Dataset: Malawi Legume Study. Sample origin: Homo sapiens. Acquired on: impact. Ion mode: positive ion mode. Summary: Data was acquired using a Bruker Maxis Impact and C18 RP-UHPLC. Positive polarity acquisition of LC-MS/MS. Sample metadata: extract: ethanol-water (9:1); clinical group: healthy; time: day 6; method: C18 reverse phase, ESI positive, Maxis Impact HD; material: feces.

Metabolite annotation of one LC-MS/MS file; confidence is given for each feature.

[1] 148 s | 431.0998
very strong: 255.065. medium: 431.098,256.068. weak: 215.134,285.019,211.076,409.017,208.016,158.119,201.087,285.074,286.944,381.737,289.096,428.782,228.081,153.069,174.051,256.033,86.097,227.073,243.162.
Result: The ion is C21H19O10+. (p = 0.93).
Fragment ions: 211.076 C14H11O2+; 255.065 C15H11O4+; 431.098 C21H19O10+ precursor

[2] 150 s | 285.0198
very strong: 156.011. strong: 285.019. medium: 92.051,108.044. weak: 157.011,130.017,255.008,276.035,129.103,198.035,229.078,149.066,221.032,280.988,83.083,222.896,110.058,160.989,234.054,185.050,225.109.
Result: [M+H]+ of Sulfachloropyridazine (C10H9ClN4O2S); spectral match. Nc1ccc(S(=O)(=O)Nc2ccc(Cl)nn2)cc1 Ambiguous: Sulfaclozine (Nc1ccc(S(=O)(=O)Nc2cncc(Cl)n2)cc1) fits too.
Fragment ions: 92.051 C6H6N+; 108.044 C6H6NO+; 130.017 C4H5ClN3+; 156.011 C6H6NO2S+; 285.019 C10H10ClN4O2S+ precursor

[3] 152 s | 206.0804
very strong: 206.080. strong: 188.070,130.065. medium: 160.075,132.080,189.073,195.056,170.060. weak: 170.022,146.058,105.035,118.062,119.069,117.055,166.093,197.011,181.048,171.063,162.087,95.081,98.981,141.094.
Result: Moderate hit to Indolelactic acid, O=C(O)C(O)Cc1c[nH]c2ccccc12; C11H11NO3 as [M+H]+. The formula is firmer than the structure.
Fragment ions: 117.055 C5H9O3+; 130.065 C9H8N+; 132.080 C9H10N+; 160.075 C10H10NO+; 170.060 C11H8NO+; 188.070 C11H10NO2+; 206.080 C11H12NO3+ precursor

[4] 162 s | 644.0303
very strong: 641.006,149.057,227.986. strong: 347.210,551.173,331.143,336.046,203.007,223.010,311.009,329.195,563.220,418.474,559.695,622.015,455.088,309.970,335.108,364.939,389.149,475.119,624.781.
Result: Unassigned.

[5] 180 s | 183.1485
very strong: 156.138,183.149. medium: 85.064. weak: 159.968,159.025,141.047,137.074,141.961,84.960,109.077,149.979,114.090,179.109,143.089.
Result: Likely formula C10H18N2O ([M+H]+, ion C10H19N2O+). (p = 0.95).
Fragment ions: 85.064 C5H9O+; 156.138 C9H18NO+; 183.149 C10H19N2O+ precursor
